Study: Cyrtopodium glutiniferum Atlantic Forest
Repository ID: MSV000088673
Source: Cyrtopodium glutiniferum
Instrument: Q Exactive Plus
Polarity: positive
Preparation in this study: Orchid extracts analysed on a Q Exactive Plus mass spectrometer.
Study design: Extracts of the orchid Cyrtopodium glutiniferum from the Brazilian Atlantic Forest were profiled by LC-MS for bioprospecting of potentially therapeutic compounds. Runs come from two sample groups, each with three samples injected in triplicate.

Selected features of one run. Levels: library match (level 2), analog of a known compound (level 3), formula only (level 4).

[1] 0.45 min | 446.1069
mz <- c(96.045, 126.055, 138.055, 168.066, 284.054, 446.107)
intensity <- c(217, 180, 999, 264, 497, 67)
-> The ion is C14H25NO13P+. Likely class: Organooxygen compounds.
Fragment ions: m/z 96.045 C5H6NO+; m/z 126.055 C6H8NO2+; m/z 138.055 C7H8NO2+; m/z 168.066 C8H10NO3+; m/z 284.054 C8H15NO8P+; m/z 446.107 precursor
Possible structures for C14H26NO14P [M+H-H2O]+ (probability): beta-Galp-(1->4)-GlcpNAc6P, CC(=O)NC1C(O)OC(COP(=O)(O)O)C(OC2OC(CO)C(O)C(O)C2O)C1O, p=0.08; beta-ManpNAc4P-(1->4)-Glcp, CC(=O)NC1C(OC2C(CO)OC(O)C(O)C2O)OC(CO)C(OP(=O)(O)O)C1O, p=0.06; other, p=0.86

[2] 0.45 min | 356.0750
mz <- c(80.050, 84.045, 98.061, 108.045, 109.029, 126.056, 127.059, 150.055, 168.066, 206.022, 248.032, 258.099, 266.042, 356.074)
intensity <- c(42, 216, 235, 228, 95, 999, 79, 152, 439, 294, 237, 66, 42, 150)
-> The ion is C11H19NO10P+. Likely class: Organooxygen compounds.
Fragment ions: m/z 80.050 C5H6N+; m/z 84.045 C4H6NO+; m/z 98.061 C5H8NO+; m/z 108.045 C6H6NO+; m/z 109.029 C6H5O2+; m/z 126.056 C6H8NO2+; m/z 150.055 C8H8NO2+; m/z 168.066 C8H10NO3+; m/z 206.022 C6H9NO5P+; m/z 248.032 C8H11NO6P+; m/z 258.099 C11H16NO6+; m/z 356.074 precursor

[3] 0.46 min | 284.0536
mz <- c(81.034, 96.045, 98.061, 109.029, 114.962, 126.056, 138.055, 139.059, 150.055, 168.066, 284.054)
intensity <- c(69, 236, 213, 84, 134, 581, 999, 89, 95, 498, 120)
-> The ion is C8H15NO8P+. Likely class: Organooxygen compounds.
Fragment ions: m/z 81.034 C5H5O+; m/z 96.045 C5H6NO+; m/z 98.061 C5H8NO+; m/z 109.029 C6H5O2+; m/z 126.056 C6H8NO2+; m/z 138.055 C7H8NO2+; m/z 150.055 C8H8NO2+; m/z 284.054 precursor

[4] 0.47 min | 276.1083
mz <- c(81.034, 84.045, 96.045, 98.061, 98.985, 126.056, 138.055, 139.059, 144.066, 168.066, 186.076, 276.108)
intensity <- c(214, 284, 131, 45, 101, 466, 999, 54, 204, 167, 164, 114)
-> The ion is C11H18NO7+. Likely class: Organooxygen compounds.
Fragment ions: m/z 81.034 C5H5O+; m/z 84.045 C4H6NO+; m/z 96.045 C5H6NO+; m/z 98.061 C5H8NO+; m/z 126.056 C6H8NO2+; m/z 138.055 C7H8NO2+; m/z 144.066 C6H10NO3+; m/z 168.066 C8H10NO3+; m/z 186.076 C8H12NO4+; m/z 276.108 precursor

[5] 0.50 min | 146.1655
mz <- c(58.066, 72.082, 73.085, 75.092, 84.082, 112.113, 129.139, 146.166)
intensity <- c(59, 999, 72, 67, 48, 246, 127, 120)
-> Putatively spermidine (C7H19N3, [M+H]+): C(CN)CNCCCCN. Belongs to Organic nitrogen compounds > Organonitrogen compounds.
Fragment ions: m/z 58.066 C3H8N+; m/z 72.082 C4H10N+ (piece *CCCCN); m/z 75.092 C3H11N2+; m/z 129.139 C7H17N2+; m/z 146.166 precursor

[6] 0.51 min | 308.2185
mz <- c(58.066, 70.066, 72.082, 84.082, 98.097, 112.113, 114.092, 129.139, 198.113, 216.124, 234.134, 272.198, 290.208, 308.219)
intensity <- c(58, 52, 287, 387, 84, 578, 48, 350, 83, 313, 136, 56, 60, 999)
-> C13H30N3O5+; most likely C13H29N3O5 as [M+H]+. No structure assigned. Likely class: Organooxygen compounds.
Fragment ions: m/z 58.066 C3H8N+; m/z 70.066 C4H8N+; m/z 72.082 C4H10N+; m/z 84.082 C5H10N+; m/z 98.097 C6H12N+; m/z 112.113 C7H14N+; m/z 114.092 C6H12NO+; m/z 129.139 C7H17N2+; m/z 198.113 C10H16NO3+; m/z 216.124 C10H18NO4+; m/z 234.134 C10H20NO5+; m/z 272.198 C13H26N3O3+; m/z 290.208 C13H28N3O4+; m/z 308.219 precursor

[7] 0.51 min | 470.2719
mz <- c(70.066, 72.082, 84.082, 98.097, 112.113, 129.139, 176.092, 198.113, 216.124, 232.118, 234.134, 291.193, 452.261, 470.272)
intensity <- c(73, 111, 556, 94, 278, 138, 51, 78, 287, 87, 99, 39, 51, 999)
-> C19H40N3O10+; most likely C19H39N3O10 as [M+H]+. No structure assigned. Likely class: Organooxygen compounds.
Fragment ions: m/z 70.066 C4H8N+; m/z 72.082 C4H10N+; m/z 84.082 C5H10N+; m/z 98.097 C6H12N+; m/z 112.113 C7H14N+; m/z 129.139 C7H17N2+; m/z 176.092 C7H14NO4+; m/z 198.113 C10H16NO3+; m/z 216.124 C10H18NO4+; m/z 232.118 C10H18NO5+; m/z 234.134 C10H20NO5+; m/z 291.193 C13H27N2O5+; m/z 452.261 C19H38N3O9+; m/z 470.272 precursor
Possible structures for C19H39N3O10 [M+H]+ (probability): O=C(CNCCCCNCCCNCC(=O)C(O)C(O)C(O)CO)C(O)C(O)C(O)CO, p=0.11; NCCCNCCCCNCC(=O)C(O)C(OC1OC(CO)C(O)C(O)C1O)C(O)CO (in silico), p=0.03; other, p=0.86

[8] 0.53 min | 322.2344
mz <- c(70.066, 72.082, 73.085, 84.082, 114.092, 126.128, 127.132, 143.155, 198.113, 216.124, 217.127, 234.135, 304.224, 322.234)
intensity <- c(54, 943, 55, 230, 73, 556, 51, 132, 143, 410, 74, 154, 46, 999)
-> C14H32N3O5+; most likely C14H31N3O5 as [M+H]+. No structure assigned. Likely class: Organooxygen compounds.
Fragment ions: m/z 70.066 C4H8N+; m/z 72.082 C4H10N+; m/z 84.082 C5H10N+; m/z 114.092 C6H12NO+; m/z 126.128 C8H16N+; m/z 143.155 C8H19N2+; m/z 234.135 C10H20NO5+; m/z 304.224 C14H30N3O4+; m/z 322.234 precursor
Possible structures for C14H31N3O5 [M+H]+ (probability): NCCCCNCCCCNCC(=O)C(O)C(O)C(O)CO (in silico), p=0.08; NCCCCNCCCCNCC1(O)OCC(O)C(O)C1O (in silico), p=0.03; other, p=0.89

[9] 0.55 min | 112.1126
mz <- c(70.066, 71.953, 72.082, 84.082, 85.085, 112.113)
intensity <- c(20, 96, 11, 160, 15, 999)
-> The ion is C7H14N+.
Fragment ions: m/z 70.066 C4H8N+; m/z 72.082 C4H10N+; m/z 84.082 C5H10N+; m/z 112.113 precursor
Possible structures for C7H15NO [M+H-H2O]+ (probability): 4-(ethylamino)pentan-2-one, CCNC(C)CC(C)=O, p=0.21; other, p=0.79

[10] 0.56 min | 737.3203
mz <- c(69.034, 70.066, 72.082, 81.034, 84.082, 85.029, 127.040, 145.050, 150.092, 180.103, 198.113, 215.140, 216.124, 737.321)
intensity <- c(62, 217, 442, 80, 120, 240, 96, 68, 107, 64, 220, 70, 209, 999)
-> C28H53N2O20+; most likely C28H52N2O20 as [M+H]+. No structure assigned. Likely class: Organooxygen compounds.
Fragment ions: m/z 69.034 C4H5O+; m/z 70.066 C4H8N+; m/z 72.082 C4H10N+; m/z 81.034 C5H5O+; m/z 84.082 C5H10N+; m/z 85.029 C4H5O2+; m/z 127.040 C6H7O3+; m/z 145.050 C6H9O4+; m/z 150.092 C9H12NO+; m/z 180.103 C10H14NO2+; m/z 198.113 C10H16NO3+; m/z 215.140 C10H19N2O3+; m/z 216.124 C10H18NO4+; m/z 737.321 precursor

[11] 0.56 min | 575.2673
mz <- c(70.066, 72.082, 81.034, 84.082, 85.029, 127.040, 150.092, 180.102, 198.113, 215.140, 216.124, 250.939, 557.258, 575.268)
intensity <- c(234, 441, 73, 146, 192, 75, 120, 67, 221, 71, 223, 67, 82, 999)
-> C22H43N2O15+; most likely C22H42N2O15 as [M+H]+. No structure assigned.
Fragment ions: m/z 70.066 C4H8N+; m/z 72.082 C4H10N+; m/z 81.034 C5H5O+; m/z 84.082 C5H10N+; m/z 85.029 C4H5O2+; m/z 127.040 C6H7O3+; m/z 150.092 C9H12NO+; m/z 180.102 C10H14NO2+; m/z 198.113 C10H16NO3+; m/z 215.140 C10H19N2O3+; m/z 216.124 C10H18NO4+; m/z 557.258 C22H41N2O14+; m/z 575.268 precursor

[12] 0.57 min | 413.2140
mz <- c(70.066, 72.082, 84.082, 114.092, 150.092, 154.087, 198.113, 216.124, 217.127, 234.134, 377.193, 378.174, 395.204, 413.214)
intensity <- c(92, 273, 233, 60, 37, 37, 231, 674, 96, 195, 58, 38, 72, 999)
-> C16H33N2O10+; most likely C16H32N2O10 as [M+H]+. No structure assigned. Likely class: Organooxygen compounds.
Fragment ions: m/z 70.066 C4H8N+; m/z 72.082 C4H10N+; m/z 84.082 C5H10N+; m/z 114.092 C6H12NO+; m/z 150.092 C9H12NO+; m/z 154.087 C8H12NO2+; m/z 198.113 C10H16NO3+; m/z 216.124 C10H18NO4+; m/z 234.134 C10H20NO5+; m/z 377.193 C16H29N2O8+; m/z 395.204 C16H31N2O9+; m/z 413.214 precursor

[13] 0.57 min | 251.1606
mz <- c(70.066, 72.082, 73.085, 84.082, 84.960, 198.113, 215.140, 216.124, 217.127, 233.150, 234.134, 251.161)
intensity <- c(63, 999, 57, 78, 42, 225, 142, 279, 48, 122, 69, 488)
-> C10H23N2O5+; most likely C10H22N2O5 as [M+H]+. No structure assigned. Likely class: Organooxygen compounds.
Fragment ions: m/z 70.066 C4H8N+; m/z 72.082 C4H10N+; m/z 84.082 C5H10N+; m/z 198.113 C10H16NO3+; m/z 215.140 C10H19N2O3+; m/z 216.124 C10H18NO4+; m/z 233.150 C10H21N2O4+; m/z 234.134 C10H20NO5+; m/z 251.161 precursor
Possible structures for C10H22N2O5 [M+H]+ (probability): NCCCCNCC(=O)C(O)C(O)C(O)CO (in silico), p=0.05; NCCCCNC1C(O)OC(CO)C(O)C1O (in silico), p=0.04; NCCCCNCC1(O)OC(CO)C(O)C1O (in silico), p=0.04; NCCCCNC(C=O)C(O)C(O)C(O)CO (in silico), p=0.03; other, p=0.84

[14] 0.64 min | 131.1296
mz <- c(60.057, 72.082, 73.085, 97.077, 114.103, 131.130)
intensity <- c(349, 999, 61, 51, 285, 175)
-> C5H14N4, seen as [M+H]+; assigned to Agmatine, N=C(N)NCCCCN. Likely class: Organonitrogen compounds.
Fragment ions: m/z 72.082 C4H10N+ (piece *CCCCN); m/z 114.103 C5H12N3+; m/z 131.130 precursor
Possible structures for C5H14N4 [M+H]+ (probability): Agmatine, N=C(N)NCCCCN, p=0.95; other, p=0.05

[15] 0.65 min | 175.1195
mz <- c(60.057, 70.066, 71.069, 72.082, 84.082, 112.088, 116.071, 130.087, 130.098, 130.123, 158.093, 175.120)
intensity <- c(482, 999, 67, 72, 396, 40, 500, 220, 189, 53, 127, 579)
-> C6H14N4O2, seen as [M+H]+; assigned to Arginine, NC(N)=NCCCC(N)C(=O)O. Likely class: Carboxylic acids and derivatives.
Fragment ions: m/z 70.066 C4H8N+; m/z 72.082 C4H10N+; m/z 84.082 C5H10N+; m/z 112.088 C5H10N3+; m/z 116.071 C5H10NO2+ (piece *CCCC(N)C(=O)O); m/z 130.098 C5H12N3O+; m/z 158.093 C6H12N3O2+; m/z 175.120 precursor
Possible structures for C6H14N4O2 [M+H]+ (probability): Arginine, NC(N)=NCCCC(N)C(=O)O, p=0.93; other, p=0.07

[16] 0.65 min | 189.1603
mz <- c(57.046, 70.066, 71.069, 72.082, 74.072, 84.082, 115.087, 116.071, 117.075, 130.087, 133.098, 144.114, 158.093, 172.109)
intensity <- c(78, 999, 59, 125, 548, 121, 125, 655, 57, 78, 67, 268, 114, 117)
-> The ion is C9H21N2O2+. Likely class: Carboxylic acids and derivatives.
Fragment ions: m/z 57.046 C2H5N2+; m/z 70.066 C4H8N+; m/z 72.082 C4H10N+; m/z 84.082 C5H10N+; m/z 115.087 C5H11N2O+; m/z 116.071 C5H10NO2+; m/z 130.087 C6H12NO2+; m/z 133.098 C5H13N2O2+

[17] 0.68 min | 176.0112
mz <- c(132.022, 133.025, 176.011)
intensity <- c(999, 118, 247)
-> The ion is C7H7KNO2+. Likely class: Pyridines and derivatives. This ion alone may not settle the call.
Fragment ions: m/z 132.022 C6H7KN+; m/z 176.011 precursor

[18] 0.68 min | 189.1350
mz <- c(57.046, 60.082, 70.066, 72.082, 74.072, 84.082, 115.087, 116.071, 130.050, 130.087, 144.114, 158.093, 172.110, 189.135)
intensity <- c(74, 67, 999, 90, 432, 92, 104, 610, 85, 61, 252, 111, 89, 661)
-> Neutral formula C7H16N4O2 ([M+H]+); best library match Targinine, SMILES CN=C(N)NCCCC(N)C(=O)O. (Organic acids and derivatives > Carboxylic acids and derivatives).
Fragment ions: m/z 57.046 C2H5N2+; m/z 70.066 C4H8N+; m/z 72.082 C4H10N+; m/z 115.087 C5H11N2O+; m/z 116.071 C5H10NO2+ (piece *CCCC(N)C(=O)O); m/z 144.114 C6H14N3O+; m/z 158.093 C6H12N3O2+; m/z 172.110 C7H14N3O2+; m/z 189.135 precursor

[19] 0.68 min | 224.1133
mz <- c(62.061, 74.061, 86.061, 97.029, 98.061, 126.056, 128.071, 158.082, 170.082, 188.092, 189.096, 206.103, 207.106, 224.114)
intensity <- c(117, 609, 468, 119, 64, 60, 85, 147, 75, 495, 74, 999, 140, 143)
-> Level 3: related to the [M+H]+ ion of a known compound, CC(NC(C=O)C(O)C(O)C(O)CO)C(O)O, with -CH2O (-30.0106 Da). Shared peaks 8, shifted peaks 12. Likely C8H17NO6, observed as [M+H]+. The formula is firmer than the structure.
Fragment ions: m/z 62.061 C2H8NO+; m/z 74.061 C3H8NO+; m/z 86.061 C4H8NO+; m/z 97.029 C5H5O2+; m/z 98.061 C5H8NO+; m/z 126.056 C6H8NO2+; m/z 128.071 C6H10NO2+; m/z 158.082 C7H12NO3+; m/z 170.082 C8H12NO3+; m/z 188.092 C8H14NO4+; m/z 206.103 C8H16NO5+; m/z 224.114 precursor

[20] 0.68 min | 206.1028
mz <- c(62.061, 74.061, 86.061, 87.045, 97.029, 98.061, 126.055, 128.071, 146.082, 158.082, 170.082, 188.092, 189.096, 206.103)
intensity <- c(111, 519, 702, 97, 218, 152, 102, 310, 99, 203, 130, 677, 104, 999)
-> The ion is C8H16NO5+. Likely class: Organooxygen compounds. May be an in-source fragment of 19.
Fragment ions: m/z 62.061 C2H8NO+; m/z 74.061 C3H8NO+; m/z 86.061 C4H8NO+; m/z 87.045 C4H7O2+; m/z 97.029 C5H5O2+; m/z 98.061 C5H8NO+; m/z 126.055 C6H8NO2+; m/z 128.071 C6H10NO2+; m/z 146.082 C6H12NO3+; m/z 158.082 C7H12NO3+; m/z 170.082 C8H12NO3+; m/z 188.092 C8H14NO4+; m/z 206.103 precursor

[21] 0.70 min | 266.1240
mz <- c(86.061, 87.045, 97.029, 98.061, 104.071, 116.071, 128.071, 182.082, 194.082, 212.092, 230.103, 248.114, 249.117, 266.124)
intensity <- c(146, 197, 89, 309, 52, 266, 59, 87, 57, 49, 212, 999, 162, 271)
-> C10H20NO7+; most likely C10H19NO7 as [M+H]+. No structure assigned. Likely class: Carboxylic acids and derivatives.
Fragment ions: m/z 86.061 C4H8NO+; m/z 87.045 C4H7O2+; m/z 97.029 C5H5O2+; m/z 98.061 C5H8NO+; m/z 104.071 C4H10NO2+; m/z 116.071 C5H10NO2+; m/z 128.071 C6H10NO2+; m/z 182.082 C9H12NO3+; m/z 194.082 C10H12NO3+; m/z 212.092 C10H14NO4+; m/z 230.103 C10H16NO5+; m/z 248.114 C10H18NO6+; m/z 266.124 precursor
Possible structures for C10H19NO7 [M+H]+ (probability): 1-[(3-carboxypropyl)amino]-1-deoxy-fructofuranose, O=C(O)CCCNCC1(O)OC(CO)C(O)C1O, p=0.27; O=C(O)CCCNCC1(O)OCC(O)C(O)C1O, p=0.09; O=C(O)CCCNC1C(O)OC(CO)C(O)C1O, p=0.06; O=C(O)CCCNCC(=O)C(O)C(O)C(O)CO, p=0.04; O=C(O)CCCNCC1OC(O)(CO)C(O)C1O, p=0.03; other, p=0.51

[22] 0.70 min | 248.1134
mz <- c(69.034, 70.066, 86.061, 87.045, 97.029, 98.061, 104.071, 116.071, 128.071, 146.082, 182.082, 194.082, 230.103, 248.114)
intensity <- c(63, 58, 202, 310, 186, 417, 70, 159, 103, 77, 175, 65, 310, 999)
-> The ion is C10H18NO6+. Likely class: Carboxylic acids and derivatives.
Fragment ions: m/z 69.034 C4H5O+; m/z 70.066 C4H8N+; m/z 86.061 C4H8NO+; m/z 87.045 C4H7O2+; m/z 97.029 C5H5O2+; m/z 98.061 C5H8NO+; m/z 104.071 C4H10NO2+; m/z 116.071 C5H10NO2+; m/z 128.071 C6H10NO2+; m/z 146.082 C6H12NO3+; m/z 182.082 C9H12NO3+; m/z 194.082 C10H12NO3+; m/z 230.103 C10H16NO5+; m/z 248.114 precursor

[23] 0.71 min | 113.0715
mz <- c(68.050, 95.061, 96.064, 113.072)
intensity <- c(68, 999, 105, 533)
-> C5H9N2O+; most likely C5H8N2O as [M+H]+. No structure assigned. Likely class: Azoles.
Fragment ions: m/z 68.050 C4H6N+; m/z 95.061 C5H7N2+; m/z 113.072 precursor
Possible structures for C5H8N2O [M+H]+ (probability): OCCc1c[nH]cn1, p=0.25; other, p=0.75

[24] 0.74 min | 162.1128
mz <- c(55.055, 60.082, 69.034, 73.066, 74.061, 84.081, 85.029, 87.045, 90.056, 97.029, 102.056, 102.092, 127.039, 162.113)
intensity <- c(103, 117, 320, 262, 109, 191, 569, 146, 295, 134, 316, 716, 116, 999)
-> The ion is C7H16NO3+.
Fragment ions: m/z 55.055 C4H7+; m/z 60.082 C3H10N+; m/z 69.034 C4H5O+; m/z 73.066 C4H9O+; m/z 74.061 C3H8NO+; m/z 84.081 C5H10N+; m/z 85.029 C4H5O2+; m/z 87.045 C4H7O2+; m/z 90.056 C3H8NO2+; m/z 102.056 C4H8NO2+; m/z 102.092 C5H12NO+; m/z 162.113 precursor

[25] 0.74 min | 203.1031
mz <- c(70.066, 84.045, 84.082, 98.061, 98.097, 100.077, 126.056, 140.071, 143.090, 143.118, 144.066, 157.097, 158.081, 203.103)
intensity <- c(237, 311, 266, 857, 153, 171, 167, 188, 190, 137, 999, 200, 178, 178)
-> The ion is C8H15N2O4+. Likely class: Carboxylic acids and derivatives.
Fragment ions: m/z 70.066 C4H8N+; m/z 84.045 C4H6NO+; m/z 84.082 C5H10N+; m/z 98.061 C5H8NO+; m/z 98.097 C6H12N+; m/z 100.077 C5H10NO+; m/z 126.056 C6H8NO2+; m/z 140.071 C7H10NO2+; m/z 144.066 C6H10NO3+; m/z 157.097 C7H13N2O2+; m/z 158.081 C7H12NO3+; m/z 203.103 precursor

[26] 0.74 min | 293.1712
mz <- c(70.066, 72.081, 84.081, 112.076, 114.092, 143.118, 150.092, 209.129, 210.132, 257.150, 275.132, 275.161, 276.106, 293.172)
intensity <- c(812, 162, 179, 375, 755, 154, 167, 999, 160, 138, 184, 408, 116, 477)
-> C12H25N2O6+; most likely C12H24N2O6 as [M+H]+. No structure assigned. Likely class: Organooxygen compounds.
Fragment ions: m/z 70.066 C4H8N+; m/z 72.081 C4H10N+; m/z 84.081 C5H10N+; m/z 112.076 C6H10NO+; m/z 114.092 C6H12NO+; m/z 143.118 C7H15N2O+; m/z 150.092 C9H12NO+; m/z 209.129 C11H17N2O2+; m/z 293.172 precursor
Possible structures for C12H24N2O6 [M+H]+ (probability): CC(=O)NCCCCNCC(=O)C(O)C(O)C(O)CO (in silico), p=0.16; other, p=0.84

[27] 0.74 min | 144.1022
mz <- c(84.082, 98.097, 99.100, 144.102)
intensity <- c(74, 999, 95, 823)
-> The ion is C7H14NO2+.
Fragment ions: m/z 84.082 C5H10N+; m/z 98.097 C6H12N+; m/z 144.102 precursor

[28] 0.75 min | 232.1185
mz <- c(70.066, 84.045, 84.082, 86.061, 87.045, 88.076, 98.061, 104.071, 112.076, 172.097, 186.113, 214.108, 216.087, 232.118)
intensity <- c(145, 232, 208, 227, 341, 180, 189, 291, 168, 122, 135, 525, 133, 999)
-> The ion is C10H18NO5+.
Fragment ions: m/z 70.066 C4H8N+; m/z 84.045 C4H6NO+; m/z 84.082 C5H10N+; m/z 86.061 C4H8NO+; m/z 87.045 C4H7O2+; m/z 88.076 C4H10NO+; m/z 98.061 C5H8NO+; m/z 104.071 C4H10NO2+; m/z 112.076 C6H10NO+; m/z 172.097 C8H14NO3+; m/z 186.113 C9H16NO3+; m/z 214.108 C10H16NO4+; m/z 216.087 C9H14NO5+; m/z 232.118 precursor

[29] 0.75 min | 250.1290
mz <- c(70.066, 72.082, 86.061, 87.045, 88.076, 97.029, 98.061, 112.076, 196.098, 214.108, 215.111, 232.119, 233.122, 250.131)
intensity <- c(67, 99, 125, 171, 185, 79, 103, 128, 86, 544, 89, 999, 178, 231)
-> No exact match. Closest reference: a known compound, O=CC(NCC(O)C(O)CO)C(O)C(O)C(O)CO ([M+H]+ 284.1340), shifted by -34.0055 (-H2O2). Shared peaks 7, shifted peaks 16. So [M+H]+ of C10H19NO6. The scaffold is a hypothesis.
Fragment ions: m/z 70.066 C4H8N+; m/z 86.061 C4H8NO+; m/z 87.045 C4H7O2+; m/z 88.076 C4H10NO+; m/z 97.029 C5H5O2+; m/z 98.061 C5H8NO+; m/z 112.076 C6H10NO+; m/z 196.098 C10H14NO3+; m/z 214.108 C10H16NO4+; m/z 232.119 C10H18NO5+; m/z 250.131 precursor

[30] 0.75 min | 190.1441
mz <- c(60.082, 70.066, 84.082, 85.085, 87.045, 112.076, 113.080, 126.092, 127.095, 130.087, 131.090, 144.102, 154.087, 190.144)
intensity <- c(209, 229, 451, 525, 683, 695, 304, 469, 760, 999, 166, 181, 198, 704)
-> C9H20NO3+; most likely C9H19NO3 as [M+H]+. No structure assigned.
Fragment ions: m/z 60.082 C3H10N+; m/z 70.066 C4H8N+; m/z 84.082 C5H10N+; m/z 87.045 C4H7O2+; m/z 112.076 C6H10NO+; m/z 126.092 C7H12NO+; m/z 130.087 C6H12NO2+; m/z 144.102 C7H14NO2+; m/z 190.144 precursor

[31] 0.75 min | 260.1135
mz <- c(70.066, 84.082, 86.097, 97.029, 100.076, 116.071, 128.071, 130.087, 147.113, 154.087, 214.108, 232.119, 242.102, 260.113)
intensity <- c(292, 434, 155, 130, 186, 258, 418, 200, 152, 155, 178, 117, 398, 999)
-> The ion is C11H18NO6+.
Fragment ions: m/z 70.066 C4H8N+; m/z 84.082 C5H10N+; m/z 86.097 C5H12N+; m/z 97.029 C5H5O2+; m/z 100.076 C5H10NO+; m/z 116.071 C5H10NO2+; m/z 128.071 C6H10NO2+; m/z 130.087 C6H12NO2+; m/z 154.087 C8H12NO2+; m/z 214.108 C10H16NO4+; m/z 232.119 C10H18NO5+; m/z 260.113 precursor

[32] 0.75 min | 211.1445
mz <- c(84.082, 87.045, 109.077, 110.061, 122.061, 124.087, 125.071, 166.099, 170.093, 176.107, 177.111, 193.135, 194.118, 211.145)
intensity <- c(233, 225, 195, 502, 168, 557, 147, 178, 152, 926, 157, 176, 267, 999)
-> The ion is C11H19N2O2+.
Fragment ions: m/z 84.082 C5H10N+; m/z 87.045 C4H7O2+; m/z 109.077 C6H9N2+; m/z 110.061 C6H8NO+; m/z 122.061 C7H8NO+; m/z 125.071 C6H9N2O+; m/z 176.107 C11H14NO+; m/z 193.135 C11H17N2O+; m/z 194.118 C11H16NO2+; m/z 211.145 precursor

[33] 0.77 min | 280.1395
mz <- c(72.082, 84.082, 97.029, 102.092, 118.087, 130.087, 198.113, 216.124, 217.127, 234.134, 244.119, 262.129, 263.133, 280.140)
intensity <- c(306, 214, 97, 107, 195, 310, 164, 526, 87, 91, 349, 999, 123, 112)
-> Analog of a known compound (CC(C)(C)C(N)C(=O)OCC(=O)C(O)C(O)C(O)CO); mass difference -14.0157, -CH2. (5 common, 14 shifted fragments) Likely C11H21NO7, observed as [M+H]+. Treat the relationship as a lead only.
Fragment ions: m/z 72.082 C4H10N+; m/z 84.082 C5H10N+; m/z 97.029 C5H5O2+; m/z 102.092 C5H12NO+; m/z 118.087 C5H12NO2+; m/z 130.087 C6H12NO2+; m/z 198.113 C10H16NO3+; m/z 216.124 C10H18NO4+; m/z 234.134 C10H20NO5+; m/z 244.119 C11H18NO5+; m/z 262.129 C11H20NO6+; m/z 280.140 precursor
